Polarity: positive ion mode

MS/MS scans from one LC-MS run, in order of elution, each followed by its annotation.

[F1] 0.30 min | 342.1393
57.0340 <4> <C3H5O+>, 69.0338 <18> <C4H5O+>,
81.0337 <14> <C5H5O+>, 85.0285 <100> <C4H5O2+>,
86.0318 <4>, 97.0285 <31> <C5H5O2+>,
99.0441 <11> <C5H7O2+>, 103.0390 <5> <C4H7O3+>,
109.0286 <21> <C6H5O2+>, 111.0442 <11> <C6H7O2+>,
115.0391 <4> <C5H7O3+>, 117.0548 <4> <C5H9O3+>,
127.0392 <82> <C6H7O3+>, 129.0548 <17> <C6H9O3+>,
130.1091 <30>, 145.0498 <46> <C6H9O4+>,
147.0654 <8> <C6H11O4+>, 163.0600 <7> <C6H11O5+>,
165.0759 <9> <C6H13O5+>, 169.0496 <4> <C8H9O4+>,
199.0607 <7> <C9H11O5+>, 327.1289 <4>
Identity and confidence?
Ion C12H24NO10+, likely [M+NH4]+ of C12H20O10; structure open. Estimated probability 0.94.
Possible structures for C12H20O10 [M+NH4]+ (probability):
bis-fructose 2',1:2,1'-dianhydride, OCC1OC2(COC3(CO2)OC(CO)C(O)C3O)C(O)C1O: 0.11
OCC1OC(O)C(O)C(O)C1OC1OC2COC(C2O)C1O: 0.10
OCC1OC2OCC3(OCC(O)C(O)C3O)OC2C(O)C1O: 0.10
OCC1OC2OC3C(OC(CO)C(O)C3O)OC2C(O)C1O: 0.10
OCC1OC2OCC3(OC(CO)C(O)C3O)OC2C(O)C1O: 0.09
something else: 0.50

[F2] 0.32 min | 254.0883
57.0340 <4> <C3H5O+>, 61.0289 <3> <C2H5O2+>,
69.0338 <17> <C4H5O+>, 73.0287 <3> <C3H5O2+>,
81.0337 <4> <C5H5O+>, 83.0493 <9> <C5H7O+>,
85.0285 <5> <C4H5O2+>, 91.0390 <2> <C3H7O3+>,
97.0285 <3> <C5H5O2+>, 99.0441 <4> <C5H7O2+>,
110.0714 <3> <C5H8N3+>, 111.0442 <9> <C6H7O2+>,
129.0548 <16> <C6H9O3+>, 134.0451 <3> <C4H8NO4+>,
136.0621 <45> <C5H6N5+>, 137.0461 <10> <C5H5N4O+>,
147.0654 <5>, 178.0726 <24> <C7H8N5O+>,
189.0760 <4>, 207.0866 <4>,
208.0831 <12> <C8H10N5O2+>, 254.0885 <100> <precursor>
Which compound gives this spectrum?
Composition C9H12N5O4+; not identified further. Likely class: Imidazopyrimidines. Estimated probability 1.00.

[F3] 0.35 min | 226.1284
55.0547 <32> <C4H7+>, 70.0654 <8>,
83.0493 <11> <C5H7O+>, 84.0809 <8>,
85.0285 <55> <C4H5O2+>, 87.0441 <11> <C4H7O2+>,
91.0390 <10> <C3H7O3+>, 96.0444 <11>,
97.0285 <16> <C5H5O2+>, 101.0598 <70> <C5H9O2+>,
108.0445 <46>, 110.0714 <11>,
116.0708 <9>, 126.0552 <100>,
127.0392 <19> <C6H7O3+>, 140.0346 <22>,
145.0498 <30> <C6H9O4+>, 156.0768 <8>,
163.0600 <8> <C6H11O5+>, 180.1021 <9>,
208.0971 <36>, 209.1287 <43>
What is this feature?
Composition C8H20NO6+; not identified further. Likely class: Organooxygen compounds. Estimated probability 0.98.

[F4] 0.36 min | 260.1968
72.0811 <13> <C4H10N+>, 84.0809 <42> <C5H10N+>,
86.0965 <100> <C5H12N+>, 129.1025 <10> <C6H13N2O+>,
130.0502 <8> <C5H8NO3+>, 130.0866 <4> <C6H12NO2+>,
143.1182 <13> <C7H15N2O+>, 147.0767 <8> <C5H11N2O3+>,
147.1130 <6> <C6H15N2O2+>, 148.0607 <18>,
171.1130 <4> <C8H15N2O2+>, 243.1703 <5> <C12H23N2O3+>,
260.1969 <10> <precursor>
What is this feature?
Ion C12H26N3O3+, likely [M+H]+ of C12H25N3O3; structure open. Likely class: Carboxylic acids and derivatives. Estimated probability 0.98.
Possible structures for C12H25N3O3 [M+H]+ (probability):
isoleucyl-lysine, CCC(C)C(N)C(=O)NC(CCCCN)C(=O)O: 0.17
leucyllysine, CC(C)CC(N)C(=O)NC(CCCCN)C(=O)O: 0.10
H-Lys-Leu-OH, CC(C)CC(NC(=O)C(N)CCCCN)C(=O)O: 0.04
Lysyl-Isoleucine, CCC(C)C(NC(=O)C(N)CCCCN)C(=O)O: 0.04
something else: 0.65

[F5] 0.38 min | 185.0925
70.0654 <9> <C4H8N+>, 86.0965 <7> <C5H12N+>,
94.0652 <4> <C6H8N+>, 107.0604 <5> <C6H7N2+>,
112.0758 <13> <C6H10NO+>, 120.0684 <11> <C7H8N2+•>,
121.0762 <20> <C7H9N2+>, 125.0712 <5> <C6H9N2O+>,
126.0552 <6> <C6H8NO2+>, 137.0713 <8> <C7H9N2O+>,
138.0553 <11> <C7H8NO2+>, 140.0709 <41> <C7H10NO2+>,
149.0711 <100> <C8H9N2O+>, 150.0743 <10>,
155.0817 <5> <C7H11N2O2+>, 166.0500 <4>,
167.0816 <59> <C8H11N2O2+>, 168.0846 <7>,
169.0609 <4> <C7H9N2O3+>, 185.0924 <53> <precursor>
Identity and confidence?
Ion C8H13N2O3+, likely [M+H]+ of C8H12N2O3; structure open. Estimated probability 0.82.

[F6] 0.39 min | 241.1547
55.0547 <2> <C4H7+>, 101.0598 <6> <C5H9O2+>,
124.0760 <2> <C7H10NO+>, 141.1026 <19> <C7H13N2O+>,
179.1182 <3> <C10H15N2O+>, 195.1498 <4> <C11H19N2O+>,
205.1338 <11> <C12H17N2O+>, 206.0927 <2>,
223.1442 <49> <C12H19N2O2+>, 224.0918 <3>,
224.1031 <6>, 224.1477 <7>,
241.1547 <100> <precursor>
Identity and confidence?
Composition C12H21N2O3+; not identified further. Estimated probability 0.99.
Possible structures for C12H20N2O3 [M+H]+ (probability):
O=C(O)CCCCN1CCCC2C(=O)NCC21: 0.18
something else: 0.82

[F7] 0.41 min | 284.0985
70.0654 <57> <C4H8N+>, 72.0811 <18> <C4H10N+>,
84.0447 <11> <C4H6NO+>, 84.0809 <29> <C5H10N+>,
85.0285 <17> <C4H5O2+>, 101.0598 <20> <C5H9O2+>,
110.0717 <11> <C5H8N3+>, 111.0443 <10> <C6H7O2+>,
116.0708 <16> <C5H10NO2+>, 127.0394 <15> <C6H7O3+>,
136.0762 <22> <C8H10NO+>, 141.1029 <11> <C7H13N2O+>,
152.0569 <100> <C5H6N5O+>, 153.0409 <77> <C5H5N4O2+>,
166.0980 <14> <C8H12N3O+>, 168.0771 <12> <C7H10N3O2+>,
187.1083 <23>, 225.1237 <11>,
239.1394 <13>, 267.0977 <12>,
267.1342 <13>, 268.1299 <12>
Identity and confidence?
Ion C10H14N5O5+, likely [M+H]+ of C10H13N5O5; structure open. Estimated probability 0.94.
Possible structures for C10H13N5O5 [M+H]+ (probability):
Guanosine, Nc1nc2c(ncn2C2OC(CO)C(O)C2O)c(=O)[nH]1: 0.08
O=c1[nH]c(NC2OCC(O)C(O)C2O)nc2nc[nH]c12: 0.04
something else: 0.88

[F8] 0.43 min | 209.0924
55.0548 <9> <C4H7+>, 70.0654 <4> <C4H8N+>,
72.0810 <2> <C4H10N+>, 83.0493 <3> <C5H7O+>,
84.0809 <2> <C5H10N+>, 85.0285 <3> <C4H5O2+>,
86.0965 <4>, 87.0441 <4> <C4H7O2+>,
101.0598 <19> <C5H9O2+>, 109.0761 <3> <C6H9N2+>,
110.0602 <29> <C6H8NO+>, 111.0554 <2> <C5H7N2O+>,
124.0396 <3> <C6H6NO2+>, 129.1025 <3>,
152.0709 <2> <C8H10NO2+>, 162.0915 <2>,
173.0712 <11> <C10H9N2O+>, 187.9172 <3>,
191.0818 <33> <C10H11N2O2+>, 192.0854 <3>,
193.0976 <3>, 209.0924 <100> <precursor>
Which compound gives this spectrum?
Composition C10H13N2O3+; not identified further. Estimated probability 0.99.

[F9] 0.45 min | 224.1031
55.0547 <16> <C4H7+>, 70.0654 <17> <C4H8N+>,
83.0492 <9> <C5H7O+>, 84.0809 <9> <C5H10N+>,
85.0284 <8> <C4H5O2+>, 101.0598 <27> <C5H9O2+>,
108.0445 <12> <C6H6NO+>, 112.0507 <52> <C4H6N3O+>,
122.0602 <10> <C7H8NO+>, 123.0919 <24> <C7H11N2+>,
125.0711 <10> <C6H9N2O+>, 146.0603 <9> <C9H8NO+>,
164.0819 <20> <C8H10N3O+>, 178.0864 <17>,
179.1181 <8>, 200.9729 <9>,
206.0816 <16>, 206.0926 <100> <C10H12N3O2+>,
207.0961 <12>, 207.1129 <13>,
208.0972 <13>, 209.0924 <22>
What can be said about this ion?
Ion C10H14N3O3+, likely [M+H]+ of C10H13N3O3; structure open. Estimated probability 0.76.

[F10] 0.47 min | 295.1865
60.0449 <15> <C2H6NO+>, 70.0655 <7> <C4H8N+>,
84.0445 <21> <C4H6NO+>, 84.0809 <16> <C5H10N+>,
85.0286 <10> <C4H5O2+>, 96.0445 <7> <C5H6NO+>,
97.0285 <12> <C5H5O2+>, 98.0601 <9> <C5H8NO+>,
113.0599 <6> <C6H9O2+>, 126.0552 <100> <C6H8NO2+>,
127.0391 <6> <C6H7O3+>, 127.0584 <7>,
136.0761 <12> <C8H10NO+>, 138.0553 <34> <C7H8NO2+>,
143.0706 <8> <C7H11O3+>, 144.0658 <39> <C6H10NO3+>,
168.0658 <14>, 182.0817 <8> <C9H12NO3+>,
186.0764 <43>, 204.0870 <99>,
205.0901 <8>, 250.1287 <17> <C10H20NO6+>
Which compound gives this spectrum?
Ion C12H27N2O6+, likely [M+NH4]+ of C12H23NO6; structure open. Likely class: Organooxygen compounds. Estimated probability 0.92.
Possible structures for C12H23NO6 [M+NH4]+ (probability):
CCC(C)OC1OC(CO)C(O)C(O)C1NC(C)=O: 0.09
CCCCOC1OC(CO)C(O)C(O)C1NC(C)=O: 0.09
tert-Butyl 2-acetamido-2-deoxy-b-glucopyranoside, CC(=O)NC1C(OC(C)(C)C)OC(CO)C(O)C1O: 0.09
something else: 0.73

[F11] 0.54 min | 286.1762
70.0655 <100> <C4H8N+>, 72.0811 <43> <C4H10N+>,
84.0446 <8> <C4H6NO+>, 84.0809 <20> <C5H10N+>,
86.0966 <60> <C5H12N+>, 98.0602 <9> <C5H8NO+>,
114.0664 <18> <C4H8N3O+>, 116.0709 <21> <C5H10NO2+>,
126.0552 <9> <C6H8NO2+>, 129.1025 <22> <C6H13N2O+>,
130.0867 <9> <C6H12NO2+>, 141.1026 <44> <C7H13N2O+>,
143.1182 <13> <C7H15N2O+>, 169.0972 <31> <C8H13N2O2+>,
173.0923 <12> <C7H13N2O3+>, 185.1652 <13> <C10H21N2O+>,
215.1392 <79> <C10H19N2O3+>, 216.1428 <10>,
229.1099 <18>, 269.1131 <24>,
269.1500 <13> <C13H21N2O4+>, 286.1756 <20> <precursor>
Best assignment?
Ion C13H24N3O4+, likely [M+H]+ of C13H23N3O4; structure open. Likely class: Carboxylic acids and derivatives. Estimated probability 0.94.
Possible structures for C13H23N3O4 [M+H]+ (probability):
Ala-Val-Pro, CC(N)C(=O)NC(C(=O)N1CCCC1C(=O)O)C(C)C: 0.30
something else: 0.70

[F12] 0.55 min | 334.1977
56.0500 <6> <C3H6N+>, 60.0448 <12> <C2H6NO+>,
70.0654 <15> <C4H8N+>, 72.0811 <11> <C4H10N+>,
74.0602 <12> <C3H8NO+>, 81.0337 <4> <C5H5O+>,
84.0809 <8> <C5H10N+>, 86.0965 <40> <C5H12N+>,
87.0998 <5>, 101.0711 <18> <C4H9N2O+>,
120.0658 <7> <C4H10NO3+>, 121.0286 <7> <C7H5O2+>,
125.0236 <12> <C6H5O3+>, 129.1024 <7> <C6H13N2O+>,
136.0762 <4> <C8H10NO+>, 142.1228 <7> <C8H16NO+>,
143.1181 <7> <C7H15N2O+>, 151.0392 <5> <C8H7O3+>,
173.1288 <10> <C8H17N2O2+>, 187.1444 <100> <C9H19N2O2+>,
188.1478 <8>, 215.1392 <24> <C10H19N2O3+>
Annotation?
Ion C14H28N3O6+, likely [M+H]+ of C14H27N3O6; structure open. Estimated probability 0.94.
Possible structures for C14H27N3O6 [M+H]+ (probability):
Thr-Leu-Thr, CC(C)CC(NC(=O)C(N)C(C)O)C(=O)NC(C(=O)O)C(C)O: 0.19
Thr-Ile-Thr, CCC(C)C(NC(=O)C(N)C(C)O)C(=O)NC(C(=O)O)C(C)O: 0.11
something else: 0.70

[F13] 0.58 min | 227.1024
70.0654 <100> <C4H8N+>, 84.0445 <75> <C4H6NO+>,
84.0809 <9> <C5H10N+>, 86.0965 <10> <C5H12N+>,
116.0707 <95> <C5H10NO2+>, 126.0553 <19> <C6H8NO2+>,
127.0504 <11> <C5H7N2O2+>, 129.1025 <21> <C6H13N2O+>,
138.0552 <11> <C7H8NO2+>, 139.0393 <29> <C7H7O3+>,
154.0499 <10> <C7H8NO3+>, 163.0864 <14> <C9H11N2O+>,
166.0863 <10> <C9H12NO2+>, 167.0816 <10> <C8H11N2O2+>,
181.0973 <68> <C9H13N2O2+>, 182.0450 <12> <C8H8NO4+>,
192.1133 <9>, 208.1083 <22>,
209.0923 <65> <C10H13N2O3+>, 210.0957 <9>,
210.1239 <18>, 227.1023 <79> <precursor>
What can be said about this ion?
Ion C10H15N2O4+, likely [M+H]+ of C10H14N2O4; structure open. Likely class: Carboxylic acids and derivatives. Estimated probability 0.90.

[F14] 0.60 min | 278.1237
55.0548 <7> <C4H7+>, 56.0500 <6> <C3H6N+>,
70.0654 <14> <C4H8N+>, 74.0603 <10> <C3H8NO+>,
84.0809 <10> <C5H10N+>, 86.0965 <7> <C5H12N+>,
101.0598 <17> <C5H9O2+>, 112.0759 <6> <C6H10NO+>,
113.0598 <6> <C6H9O2+>, 116.0708 <53> <C5H10NO2+>,
130.0867 <16> <C6H12NO2+>, 136.0760 <50> <C8H10NO+>,
141.1027 <11>, 142.0865 <100> <C7H12NO2+>,
143.0898 <8>, 169.1336 <6>,
170.0813 <27> <C8H12NO3+>, 188.0921 <84> <C8H14NO4+>,
189.0953 <10>, 206.1026 <46> <C8H16NO5+>,
215.1389 <22>, 278.1232 <10> <precursor>
Identity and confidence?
Ion C11H20NO7+, likely [M+H]+ of C11H19NO7; structure open. Likely class: Carboxylic acids and derivatives. Estimated probability 0.92.

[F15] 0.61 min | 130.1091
60.0561 <100>, 71.0607 <32> <C3H7N2+>,
84.0445 <4>, 85.0509 <22>,
86.0965 <8>, 88.0870 <19> <C3H10N3+>,
113.0823 <10> <C4H9N4+>, 130.1090 <72> <precursor>
Identity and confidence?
Ion C4H12N5+, likely [M+H]+ of C4H11N5; structure open. Likely class: Organonitrogen compounds. Estimated probability 0.99.

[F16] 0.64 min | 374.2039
70.0655 <52> <C4H8N+>, 72.0811 <24> <C4H10N+>,
84.0445 <43> <C4H6NO+>, 84.0810 <14> <C5H10N+>,
86.0965 <97> <C5H12N+>, 87.0554 <60> <C3H7N2O+>,
115.0505 <22> <C4H7N2O2+>, 129.1023 <24> <C6H13N2O+>,
132.0770 <100> <C4H10N3O2+>, 147.0770 <16> <C5H11N2O3+>,
181.0614 <14> <C8H9N2O3+>, 184.0724 <14> <C7H10N3O3+>,
209.0561 <26>, 215.1391 <17> <C10H19N2O3+>,
217.1189 <22> <C9H17N2O4+>, 226.0823 <55> <C9H12N3O4+>,
242.1503 <16> <C11H20N3O3+>, 243.1088 <57> <C9H15N4O4+>,
277.1185 <16> <C14H17N2O4+>, 294.1451 <20> <C14H20N3O4+>,
339.1666 <18> <C15H23N4O5+>, 340.1501 <14>
Identity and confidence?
Ion C15H28N5O6+, likely [M+H]+ of C15H27N5O6; structure open. Likely class: Polypeptides. Estimated probability 0.97.
Possible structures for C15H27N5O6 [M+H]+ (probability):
Asn-Gln-Ile, CCC(C)C(NC(=O)C(CCC(N)=O)NC(=O)C(N)CC(N)=O)C(=O)O: 0.09
Asn-Gln-Leu, CC(C)CC(NC(=O)C(CCC(N)=O)NC(=O)C(N)CC(N)=O)C(=O)O: 0.07
something else: 0.84

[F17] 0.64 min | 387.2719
60.0560 <10>, 70.0654 <87> <C4H8N+>,
71.0496 <8> <C4H7O+>, 72.0810 <19> <C4H10N+>,
84.0445 <10> <C4H6NO+>, 84.0808 <17> <C5H10N+>,
86.0965 <46> <C5H12N+>, 112.0868 <13> <C5H10N3+>,
129.0663 <8> <C5H9N2O2+>, 129.1023 <13> <C6H13N2O+>,
132.1021 <7> <C6H14NO2+>, 140.0821 <9> <C6H10N3O+>,
143.1179 <7> <C7H15N2O+>, 157.1084 <12> <C6H13N4O+>,
169.1337 <11> <C9H17N2O+>, 187.1082 <7> <C8H15N2O3+>,
211.1553 <27> <C10H19N4O+>, 215.1392 <42> <C10H19N2O3+>,
257.1602 <11> <C11H21N4O3+>, 274.1875 <29> <C11H24N5O3+>,
370.2437 <9>, 387.2711 <100> <precursor>
Best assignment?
Ion C17H35N6O4+, likely [M+H]+ of C17H34N6O4; structure open. Likely class: Polypeptides. Estimated probability 0.95.

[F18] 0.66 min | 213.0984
70.0654 <8> <C4H8N+>, 72.0810 <5> <C4H10N+>,
86.0965 <6> <C5H12N+>, 88.0758 <8> <C4H10NO+>,
116.0708 <6> <C5H10NO2+>, 125.0712 <12> <C6H9N2O+>,
168.0657 <7>, 169.0609 <49> <C7H9N2O3+>,
170.0800 <27> <C6H10N4O2+•>, 179.0816 <5>,
185.1036 <100> <C7H13N4O2+>, 186.1070 <9>,
195.1133 <7>, 196.0974 <5>,
197.0925 <8>
What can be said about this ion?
Ion C8H13N4O3+, likely [M+H]+ of C8H12N4O3; structure open. Estimated probability 0.91.
Possible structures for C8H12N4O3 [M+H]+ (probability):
CN(C=O)c1c(N)n(C)c(=O)n(C)c1=O: 0.48
something else: 0.52

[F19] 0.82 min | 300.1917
70.0654 <87> <C4H8N+>, 72.0811 <34> <C4H10N+>,
81.0702 <7> <C6H9+>, 84.0445 <8> <C4H6NO+>,
86.0965 <100> <C5H12N+>, 88.0393 <7> <C3H6NO2+>,
89.0599 <12>, 102.0915 <32> <C5H12NO+>,
114.0662 <7> <C4H8N3O+>, 116.0709 <45> <C5H10NO2+>,
123.1170 <13> <C9H15+>, 129.1028 <7> <C6H13N2O+>,
144.1024 <21> <C7H14NO2+>, 152.0456 <8> <C6H6N3O2+>,
183.1496 <7> <C10H19N2O+>, 185.1655 <28> <C10H21N2O+>,
187.1082 <98> <C8H15N2O3+>, 211.1441 <7> <C11H19N2O2+>,
213.1600 <9> <C11H21N2O2+>, 264.1344 <14>,
282.1452 <7>, 300.1915 <15> <precursor>
What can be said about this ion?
Ion C14H26N3O4+, likely [M+H]+ of C14H25N3O4; structure open. Estimated probability 0.96.
Possible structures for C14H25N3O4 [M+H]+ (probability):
Ile-Pro-Ala, CCC(C)C(N)C(=O)N1CCCC1C(=O)NC(C)C(=O)O: 0.17
Leu-Pro-Ala, CC(C)CC(N)C(=O)N1CCCC1C(=O)NC(C)C(=O)O: 0.03
something else: 0.80

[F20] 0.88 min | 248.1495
70.0654 <15> <C4H8N+>, 71.0494 <15> <C4H7O+>,
72.0811 <92> <C4H10N+>, 79.0545 <23> <C6H7+>,
84.9599 <14>, 88.0394 <15> <C3H6NO2+>,
100.0758 <20> <C5H10NO+>, 107.0492 <19> <C7H7O+>,
116.0708 <22> <C5H10NO2+>, 123.0682 <18> <C7H9NO+•>,
156.1020 <21> <C8H14NO2+>, 158.0451 <18>,
162.0762 <22> <C6H12NO4+>, 194.1182 <26> <C11H16NO2+>,
204.0869 <24> <C8H14NO5+>, 212.1281 <38> <C11H18NO3+>,
224.9276 <32>, 226.9233 <19>,
230.1035 <30>, 230.1388 <100> <C11H20NO4+>,
231.1127 <16>, 231.1422 <16>
Which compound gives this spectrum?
Ion C11H22NO5+, likely [M+H]+ of C11H21NO5; structure open. Estimated probability 0.94.

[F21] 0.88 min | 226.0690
55.0547 <33> <C4H7+>, 70.0655 <15> <C4H8N+>,
81.0337 <13> <C5H5O+>, 83.0494 <11> <C5H7O+>,
84.0445 <11> <C4H6NO+>, 85.0285 <11> <C4H5O2+>,
86.0965 <12> <C5H12N+>, 90.9767 <30>,
101.0598 <53> <C5H9O2+>, 110.0601 <12> <C6H8NO+>,
124.0871 <12>, 125.0712 <11>,
126.0552 <100> <C6H8NO2+>, 152.0708 <13> <C8H10NO2+>,
180.0656 <15>, 182.0816 <13>,
187.0058 <11>, 196.0976 <11>,
208.0972 <10>, 209.0812 <10>,
209.1286 <13>, 226.0692 <43> <precursor>
Identity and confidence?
Ion C8H13NNaO5+, likely [M+Na]+ of C8H13NO5; structure open. Likely class: Carboxylic acids and derivatives. This ion alone may not settle the call. Estimated probability 0.92.

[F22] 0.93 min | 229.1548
70.0654 <13> <C4H8N+>, 72.0810 <21> <C4H10N+>,
84.0445 <6> <C4H6NO+>, 86.0965 <82> <C5H12N+>,
100.0757 <4> <C5H10NO+>, 116.0708 <100> <C5H10NO2+>,
117.0741 <7>, 118.0864 <6> <C5H12NO2+>,
138.0917 <17> <C8H12NO+>, 166.0864 <17> <C9H12NO2+>,
166.1229 <6> <C10H16NO+>, 183.1132 <8> <C9H15N2O2+>,
184.0972 <37> <C9H14NO3+>, 184.1336 <25> <C10H18NO2+>,
212.0920 <12>, 229.1547 <13> <precursor>
What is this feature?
Ion C11H21N2O3+, likely [M+H]+ of C11H20N2O3; structure open. Likely class: Carboxylic acids and derivatives. Estimated probability 1.00.
Possible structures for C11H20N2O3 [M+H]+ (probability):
H-Ile-Pro-OH, CCC(C)C(N)C(=O)N1CCCC1C(=O)O: 0.09
Leucylproline, CC(C)CC(N)C(=O)N1CCCC1C(=O)O: 0.07
1-[(2S)-2-aminohexanoyl]pyrrolidine-2-carboxylic acid, CCCCC(N)C(=O)N1CCCC1C(=O)O: 0.04
something else: 0.80

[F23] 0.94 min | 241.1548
52.0822 <2>, 65.0307 <2>,
70.0654 <8> <C4H8N+>, 72.0811 <3> <C4H10N+>,
72.9373 <2>, 74.8942 <2>,
84.0444 <4> <C4H6NO+>, 86.0964 <4> <C5H12N+>,
89.0601 <3>, 98.0601 <7> <C5H8NO+>,
101.0597 <3> <C5H9O2+>, 109.1013 <3> <C8H13+>,
113.0598 <3> <C6H9O2+>, 113.9640 <4>,
131.9748 <3>, 144.0152 <3>,
195.1138 <4> <C10H15N2O2+>, 195.1497 <12> <C11H19N2O+>,
219.9481 <3>, 223.1441 <6> <C12H19N2O2+>,
241.1546 <100> <precursor>
Annotation?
Composition C12H21N2O3+; not identified further. Estimated probability 0.98.

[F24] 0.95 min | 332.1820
72.0811 <34> <C4H10N+>, 84.0447 <16> <C4H6NO+>,
86.0965 <100> <C5H12N+>, 102.0550 <43> <C4H8NO2+>,
123.0442 <29> <C7H7O2+>, 127.0873 <9> <C6H11N2O+>,
128.0710 <7> <C6H10NO2+>, 132.1022 <37> <C6H14NO2+>,
149.0604 <8> <C9H9O2+>, 155.0816 <40> <C7H11N2O2+>,
173.0924 <88> <C7H13N2O3+>, 183.0765 <9> <C8H11N2O3+>,
187.1082 <77> <C8H15N2O3+>, 197.1292 <12> <C10H17N2O2+>,
199.1813 <18> <C11H23N2O+>, 201.0875 <63> <C8H13N2O4+>,
202.0908 <9>, 215.1034 <17> <C9H15N2O4+>,
227.1759 <10> <C12H23N2O2+>, 243.1343 <18> <C11H19N2O4+>,
297.1130 <10>, 317.1129 <9>
Best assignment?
Ion C14H26N3O6+, likely [M+H]+ of C14H25N3O6; structure open. Estimated probability 0.96.
Possible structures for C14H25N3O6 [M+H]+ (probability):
Asp-Val-Val, CC(C)C(NC(=O)C(NC(=O)C(N)CC(=O)O)C(C)C)C(=O)O: 0.14
something else: 0.86

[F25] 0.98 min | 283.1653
55.0547 <4> <C4H7+>, 70.0654 <1> <C4H8N+>,
83.0605 <17> <C4H7N2+>, 84.0639 <1>,
89.0597 <1>, 101.0598 <7> <C5H9O2+>,
120.0810 <1> <C8H10N+>, 183.1132 <22> <C9H15N2O2+>,
184.1167 <2>, 283.1653 <100> <precursor>
What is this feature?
Best ion formula, uncertain: C14H23N2O4+. Estimated probability 0.62.
Possible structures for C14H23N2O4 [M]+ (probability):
Cc1n(CCCCC(=O)O)cc[n+]1CCCCC(=O)O (in silico): 0.16
something else: 0.84
